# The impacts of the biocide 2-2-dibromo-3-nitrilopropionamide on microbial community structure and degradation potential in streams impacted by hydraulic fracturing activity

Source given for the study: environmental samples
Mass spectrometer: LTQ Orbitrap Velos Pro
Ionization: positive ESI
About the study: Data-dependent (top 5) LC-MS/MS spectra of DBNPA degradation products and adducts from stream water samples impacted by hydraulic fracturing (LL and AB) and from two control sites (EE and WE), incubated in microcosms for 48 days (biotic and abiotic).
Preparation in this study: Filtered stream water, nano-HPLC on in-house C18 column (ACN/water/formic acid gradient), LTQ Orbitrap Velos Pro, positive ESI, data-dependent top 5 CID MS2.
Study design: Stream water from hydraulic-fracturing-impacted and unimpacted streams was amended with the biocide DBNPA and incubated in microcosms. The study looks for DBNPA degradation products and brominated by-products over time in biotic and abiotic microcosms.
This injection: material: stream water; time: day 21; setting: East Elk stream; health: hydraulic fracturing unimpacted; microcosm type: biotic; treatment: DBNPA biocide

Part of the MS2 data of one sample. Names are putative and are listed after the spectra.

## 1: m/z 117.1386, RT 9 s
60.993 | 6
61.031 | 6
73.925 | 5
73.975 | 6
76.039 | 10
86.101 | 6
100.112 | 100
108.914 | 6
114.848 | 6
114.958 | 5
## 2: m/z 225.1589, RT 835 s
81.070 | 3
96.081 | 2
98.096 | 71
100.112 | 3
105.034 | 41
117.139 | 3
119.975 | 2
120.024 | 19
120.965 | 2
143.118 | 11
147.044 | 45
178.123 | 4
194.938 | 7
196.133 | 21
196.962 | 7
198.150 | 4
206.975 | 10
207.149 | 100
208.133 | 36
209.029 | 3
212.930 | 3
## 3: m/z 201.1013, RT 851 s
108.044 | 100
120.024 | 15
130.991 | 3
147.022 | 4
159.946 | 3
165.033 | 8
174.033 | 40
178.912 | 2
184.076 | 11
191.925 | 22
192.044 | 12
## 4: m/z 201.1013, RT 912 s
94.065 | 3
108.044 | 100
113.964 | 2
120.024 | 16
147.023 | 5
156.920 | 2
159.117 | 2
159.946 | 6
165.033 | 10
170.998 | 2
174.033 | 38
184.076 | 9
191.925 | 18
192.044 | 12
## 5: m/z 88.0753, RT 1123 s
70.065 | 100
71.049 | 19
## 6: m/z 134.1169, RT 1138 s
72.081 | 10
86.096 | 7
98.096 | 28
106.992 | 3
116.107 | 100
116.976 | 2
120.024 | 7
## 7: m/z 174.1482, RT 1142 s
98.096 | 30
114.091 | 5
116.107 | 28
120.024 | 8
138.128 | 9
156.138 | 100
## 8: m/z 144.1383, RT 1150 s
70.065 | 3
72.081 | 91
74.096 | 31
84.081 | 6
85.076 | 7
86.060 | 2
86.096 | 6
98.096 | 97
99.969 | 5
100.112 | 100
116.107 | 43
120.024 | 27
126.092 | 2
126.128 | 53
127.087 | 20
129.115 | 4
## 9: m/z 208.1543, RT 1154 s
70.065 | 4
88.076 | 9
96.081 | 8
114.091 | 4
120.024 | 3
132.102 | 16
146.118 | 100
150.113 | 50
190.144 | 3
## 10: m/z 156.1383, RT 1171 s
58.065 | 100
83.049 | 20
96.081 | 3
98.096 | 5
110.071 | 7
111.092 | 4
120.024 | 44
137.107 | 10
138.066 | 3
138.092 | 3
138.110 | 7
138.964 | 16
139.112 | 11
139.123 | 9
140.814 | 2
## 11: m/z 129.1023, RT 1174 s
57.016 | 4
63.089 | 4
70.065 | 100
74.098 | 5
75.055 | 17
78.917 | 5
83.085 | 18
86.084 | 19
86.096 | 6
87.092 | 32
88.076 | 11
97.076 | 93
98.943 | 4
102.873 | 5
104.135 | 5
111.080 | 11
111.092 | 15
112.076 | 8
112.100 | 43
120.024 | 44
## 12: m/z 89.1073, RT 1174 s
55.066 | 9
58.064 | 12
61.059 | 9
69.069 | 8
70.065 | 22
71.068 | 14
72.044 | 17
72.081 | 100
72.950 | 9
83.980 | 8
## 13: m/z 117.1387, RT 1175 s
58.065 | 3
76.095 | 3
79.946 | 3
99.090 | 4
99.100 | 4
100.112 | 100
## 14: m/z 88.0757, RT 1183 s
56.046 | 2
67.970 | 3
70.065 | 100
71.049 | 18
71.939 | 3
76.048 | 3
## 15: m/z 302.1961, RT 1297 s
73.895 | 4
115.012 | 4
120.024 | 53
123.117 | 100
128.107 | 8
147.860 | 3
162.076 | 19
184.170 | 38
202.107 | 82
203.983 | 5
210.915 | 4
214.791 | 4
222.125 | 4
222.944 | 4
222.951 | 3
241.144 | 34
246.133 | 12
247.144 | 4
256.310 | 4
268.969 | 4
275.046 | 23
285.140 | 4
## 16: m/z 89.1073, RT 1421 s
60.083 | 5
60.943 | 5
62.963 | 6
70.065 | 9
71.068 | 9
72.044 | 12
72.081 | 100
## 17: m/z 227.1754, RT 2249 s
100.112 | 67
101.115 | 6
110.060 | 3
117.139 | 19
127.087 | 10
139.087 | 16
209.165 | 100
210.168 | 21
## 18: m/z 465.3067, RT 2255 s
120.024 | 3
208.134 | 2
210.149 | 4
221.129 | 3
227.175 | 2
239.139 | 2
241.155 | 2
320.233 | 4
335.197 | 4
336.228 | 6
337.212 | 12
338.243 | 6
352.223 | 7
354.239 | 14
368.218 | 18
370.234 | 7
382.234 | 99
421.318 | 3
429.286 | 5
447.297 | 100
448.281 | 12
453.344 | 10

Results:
1 (117.1386): Likely formula C6H16N2 ([M+H]+, ion C6H17N2+). Likely class: Organonitrogen compounds.
Fragment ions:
100.112 = C6H14N+
Structure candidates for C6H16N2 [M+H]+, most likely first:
0.47 1,6-Hexanediamine, NCCCCCCN
0.06 2-propan-2-ylpropane-1,3-diamine, CC(C)C(CN)CN
0.06 N',N'-diethylethane-1,2-diamine, CCN(CC)CCN
0.41 not listed
2 (225.1589): Likely formula C12H20N2O2 ([M+H]+, ion C12H21N2O2+).
Fragment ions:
98.096 = C6H12N+
105.034 = C7H5O+
143.118 = C7H15N2O+
196.133 = C11H18NO2+
198.150 = C11H20NO2+
207.149 = C12H19N2O+
208.133 = C12H18NO2+
3 (201.1013): Likely formula C12H12N2O ([M+H]+, ion C12H13N2O+).
Fragment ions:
108.044 = C6H6NO+
184.076 = C12H10NO+
Structure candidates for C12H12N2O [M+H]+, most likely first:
0.21 4,4`-Oxydianiline, Nc1ccc(Oc2ccc(N)cc2)cc1
0.13 2-(2-aminophenoxy)aniline, Nc1ccccc1Oc1ccccc1N
0.66 not listed
4 (201.1013): Likely formula C12H12N2O ([M+H]+, ion C12H13N2O+).
Fragment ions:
108.044 = C6H6NO+
184.076 = C12H10NO+
Structure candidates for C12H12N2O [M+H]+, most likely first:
0.21 4,4`-Oxydianiline, Nc1ccc(Oc2ccc(N)cc2)cc1
0.13 2-(2-aminophenoxy)aniline, Nc1ccccc1Oc1ccccc1N
0.66 not listed
5 (88.0753): Likely formula C4H9NO ([M+H]+, ion C4H10NO+).
Fragment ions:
70.065 = C4H8N+
71.049 = C4H7O+
Structure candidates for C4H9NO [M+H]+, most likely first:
0.10 3-amino-2-methylprop-2-en-1-ol, CC(=CN)CO
0.09 3-aminobut-3-en-2-ol, C=C(N)C(C)O
0.06 2-methylazetidin-2-ol, CC1(O)CCN1
0.04 2-(1-Aziridinyl)ethanol, OCCN1CC1
0.71 not listed
6 (134.1169): Likely formula C6H15NO2 ([M+H]+, ion C6H16NO2+).
Fragment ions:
72.081 = C4H10N+
86.096 = C5H12N+
98.096 = C6H12N+
116.107 = C6H14NO+
7 (174.1482): Likely formula C9H19NO2 ([M+H]+, ion C9H20NO2+).
Fragment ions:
98.096 = C6H12N+
114.091 = C6H12NO+
116.107 = C6H14NO+
138.128 = C9H16N+
156.138 = C9H18NO+
8 (144.1383): Likely formula C8H17NO ([M+H]+, ion C8H18NO+).
Fragment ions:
72.081 = C4H10N+
74.096 = C4H12N+
84.081 = C5H10N+
86.096 = C5H12N+
98.096 = C6H12N+
100.112 = C6H14N+
116.107 = C6H14NO+
126.128 = C8H16N+
Structure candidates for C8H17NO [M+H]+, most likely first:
0.26 3-(diethylamino)butan-2-one, CCN(CC)C(C)C(C)=O
0.74 not listed
9 (208.1543): Composition C9H22NO4+; not identified further.
Fragment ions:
88.076 = C4H10NO+
96.081 = C6H10N+
114.091 = C6H12NO+
132.102 = C6H14NO2+
146.118 = C7H16NO2+
150.113 = C6H16NO3+
10 (156.1383): Likely formula C9H17NO ([M+H]+, ion C9H18NO+).
Fragment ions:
58.065 = C3H8N+
83.049 = C5H7O+
98.096 = C6H12N+
139.112 = C9H15O+
Structure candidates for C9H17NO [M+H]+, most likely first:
0.43 Triacetonamine, CC1(C)CC(=O)CC(C)(C)N1
0.06 3-amino-3,5,5-trimethylcyclohexan-1-one, CC1(C)CC(=O)CC(C)(N)C1
0.03 6-amino-2,6-dimethylhept-2-en-4-one, CC(C)=CC(=O)CC(C)(C)N
0.48 not listed
11 (129.1023): Likely formula C6H12N2O ([M+H]+, ion C6H13N2O+).
Fragment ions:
70.065 = C4H8N+
75.055 = C2H7N2O+
86.096 = C5H12N+
87.092 = C4H11N2+
88.076 = C4H10NO+
97.076 = C5H9N2+
111.092 = C6H11N2+
112.076 = C6H10NO+
12 (89.1073): Likely formula C4H12N2 ([M+H]+, ion C4H13N2+).
Fragment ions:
58.064 = C3H8N+
72.081 = C4H10N+
13 (117.1387): Likely formula C6H16N2 ([M+H]+, ion C6H17N2+). Likely class: Organonitrogen compounds.
Fragment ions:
100.112 = C6H14N+
Structure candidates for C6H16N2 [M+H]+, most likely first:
0.08 1,6-Hexanediamine, NCCCCCCN
0.04 n1-Methylpentane-1,5-diamine, CNCCCCCN
0.04 N'-propylpropane-1,3-diamine, CCCNCCCN
0.84 not listed
14 (88.0757): Likely formula C4H9NO ([M+H]+, ion C4H10NO+).
Fragment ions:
70.065 = C4H8N+
71.049 = C4H7O+
Structure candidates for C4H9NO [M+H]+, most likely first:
0.06 3-iminobutan-2-ol, CC(=N)C(C)O
0.06 4-iminobutan-2-ol, CC(O)CC=N
0.05 4-iminobutan-1-ol, N=CCCCO
0.83 not listed
15 (302.1961): Likely formula C15H27NO5 ([M+H]+, ion C15H28NO5+).
Fragment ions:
123.117 = C9H15+
128.107 = C7H14NO+
162.076 = C6H12NO4+
184.170 = C11H22NO+
202.107 = C9H16NO4+
241.144 = C13H21O4+
246.133 = C11H20NO5+
Structure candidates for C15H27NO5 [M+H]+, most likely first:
0.15 CC1(C)CC(OC(=O)CCC(=O)O)CC(C)(C)N1CCO
0.08 CC1(C)CC(O)CC(C)(C)N1CCOC(=O)CCC(=O)O
0.04 CCON1C(C)(C)CC(OC(=O)CCC(=O)O)CC1(C)C
0.04 CC(O)N1C(C)(C)CC(OC(=O)CCC(=O)O)CC1(C)C
0.69 not listed
16 (89.1073): Likely formula C4H12N2 ([M+H]+, ion C4H13N2+).
Fragment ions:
72.081 = C4H10N+
17 (227.1754): Composition C12H23N2O2+; not identified further.
Fragment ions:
100.112 = C6H14N+
117.139 = C6H17N2+
127.087 = C6H11N2O+
139.087 = C7H11N2O+
209.165 = C12H21N2O+
18 (465.3067): Composition C24H41N4O5+; not identified further.
Fragment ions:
210.149 = C12H20NO2+
336.228 = C18H30N3O3+
337.212 = C18H29N2O4+
338.243 = C18H32N3O3+
352.223 = C18H30N3O4+
354.239 = C18H32N3O4+
368.218 = C18H30N3O5+
370.234 = C18H32N3O5+
382.234 = C19H32N3O5+
429.286 = C24H37N4O3+
447.297 = C24H39N4O4+
448.281 = C24H38N3O5+
